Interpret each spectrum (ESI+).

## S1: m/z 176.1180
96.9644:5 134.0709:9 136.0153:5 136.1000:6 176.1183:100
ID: Likely formula C10H13N3 ([M+H]+, ion C10H14N3+). Retention time: 704 s.
Structure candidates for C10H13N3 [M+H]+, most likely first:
1-propylbenzimidazol-2-amine, CCCn1c(N)nc2ccccc21 (13%)
not listed (87%)

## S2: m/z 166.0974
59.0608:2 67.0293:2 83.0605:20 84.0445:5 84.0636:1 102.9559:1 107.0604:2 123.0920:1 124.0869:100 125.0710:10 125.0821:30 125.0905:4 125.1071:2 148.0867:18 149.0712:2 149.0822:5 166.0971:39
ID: Likely formula C8H11N3O ([M+H]+, ion C8H12N3O+). Retention time: 670 s.
Structure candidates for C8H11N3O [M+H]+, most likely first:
N-(2,5-dimethylpyrimidin-4-yl)acetamide, CC(=O)Nc1nc(C)ncc1C (in silico) (9%)
CC(=O)Nc1cnc(C)nc1C (in silico) (4%)
CC(=O)Nc1nc(C)cnc1C (in silico) (4%)
not listed (83%)

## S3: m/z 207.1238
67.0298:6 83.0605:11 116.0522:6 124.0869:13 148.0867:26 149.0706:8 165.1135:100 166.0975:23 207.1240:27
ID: Fragment formulas: 166.0975 C8H12N3O+, 165.1135 C8H13N4+, 148.0867 C8H10N3+. Likely formula C10H14N4O ([M+H]+, ion C10H15N4O+). Retention time: 691 s.

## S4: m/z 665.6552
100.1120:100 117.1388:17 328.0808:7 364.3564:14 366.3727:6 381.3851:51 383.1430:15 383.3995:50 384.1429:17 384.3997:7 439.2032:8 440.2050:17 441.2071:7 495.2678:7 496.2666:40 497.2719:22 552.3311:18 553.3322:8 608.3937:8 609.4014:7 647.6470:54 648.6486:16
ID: Fragments: 647.6470 C42H83N2O2+, 383.3995 C24H51N2O+, 381.3851 C24H49N2O+, 364.3564 C24H46NO+, 117.1388 C6H17N2+, 100.1120 C6H14N+. Likely formula C42H84N2O3 ([M+H]+, ion C42H85N2O3+). Class: Fatty Acyls. Retention time: 674 s.
Structure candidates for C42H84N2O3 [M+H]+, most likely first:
CCCCCCCCCCCCCCCCCC(=O)NCCCCCCNC(=O)CCCCCCCCCCC(O)CCCCCC (in silico) (12%)
CCCCCCCCCCCCCCCCCC(=O)NCCCCCCNC(=O)CC(O)CCCCCCCCCCCCCCC (in silico) (4%)
not listed (84%)

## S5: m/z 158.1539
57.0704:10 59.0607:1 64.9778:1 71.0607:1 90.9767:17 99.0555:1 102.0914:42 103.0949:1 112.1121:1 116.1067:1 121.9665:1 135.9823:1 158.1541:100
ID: Likely formula C9H19NO ([M+H]+, ion C9H20NO+). Retention time: 622 s.

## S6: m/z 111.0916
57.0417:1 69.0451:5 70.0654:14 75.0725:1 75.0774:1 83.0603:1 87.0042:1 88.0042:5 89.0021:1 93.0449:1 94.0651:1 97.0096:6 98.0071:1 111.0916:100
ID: Ion formula C6H11N2+; adduct and structure open. Retention time: 712 s.

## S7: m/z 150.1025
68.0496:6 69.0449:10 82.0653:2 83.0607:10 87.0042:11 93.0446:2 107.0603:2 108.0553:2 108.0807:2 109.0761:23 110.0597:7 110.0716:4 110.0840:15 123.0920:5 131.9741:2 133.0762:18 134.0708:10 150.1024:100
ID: Assigned ions: 134.0708 C7H8N3+, 133.0762 C8H9N2+, 109.0761 C6H9N2+, 83.0607 C4H7N2+. Ion formula C8H12N3+; adduct and structure open. Retention time: 615 s.

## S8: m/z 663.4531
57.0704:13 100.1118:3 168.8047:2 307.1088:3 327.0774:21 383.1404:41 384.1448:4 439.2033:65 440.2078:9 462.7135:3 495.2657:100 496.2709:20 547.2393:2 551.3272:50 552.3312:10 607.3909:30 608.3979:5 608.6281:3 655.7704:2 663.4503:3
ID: Neutral formula C42H63O4P ([M+H]+); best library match Tris(2,4-di-tert-butylphenyl)phosphate, SMILES CC(C)(C)c1ccc(OP(=O)(Oc2ccc(C(C)(C)C)cc2C(C)(C)C)Oc2ccc(C(C)(C)C)cc2C(C)(C)C)c(C(C)(C)C)c1. Belongs to Organic phosphoric acids and derivatives. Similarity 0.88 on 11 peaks. Retention time: 673 s.

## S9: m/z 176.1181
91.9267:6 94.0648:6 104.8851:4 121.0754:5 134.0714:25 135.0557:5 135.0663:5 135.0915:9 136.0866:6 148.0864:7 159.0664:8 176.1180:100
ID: Ion formula C10H14N3+; adduct and structure open. Retention time: 639 s.

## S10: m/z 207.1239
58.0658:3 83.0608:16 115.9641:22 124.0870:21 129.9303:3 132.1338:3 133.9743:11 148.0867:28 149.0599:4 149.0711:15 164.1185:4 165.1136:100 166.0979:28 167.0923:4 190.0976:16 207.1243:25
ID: Ion formula C10H15N4O+; adduct and structure open. Retention time: 631 s.

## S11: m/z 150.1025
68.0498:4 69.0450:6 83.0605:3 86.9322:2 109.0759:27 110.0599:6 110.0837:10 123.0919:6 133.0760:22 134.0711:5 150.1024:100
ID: Ion formula C8H12N3+; adduct and structure open. Retention time: 645 s.

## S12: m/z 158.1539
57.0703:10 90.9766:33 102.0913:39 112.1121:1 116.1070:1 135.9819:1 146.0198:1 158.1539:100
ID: Likely formula C9H19NO ([M+H]+, ion C9H20NO+). Retention time: 712 s.
Structure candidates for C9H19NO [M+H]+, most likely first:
3-methyl-N-(2-methylpropyl)butanamide, CC(C)CNC(=O)CC(C)C (4%)
N,N-dibutylformamide, CCCCN(C=O)CCCC (4%)
N-(2-methylpropyl)pentanamide, CCCCC(=O)NCC(C)C (4%)
not listed (88%)

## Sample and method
Instrument: Q Exactive
Run type: pooled QC
Method: Kinetex 1.3 um C18
Title: NIST Standard Reference Material Human Serum - Column Comparability
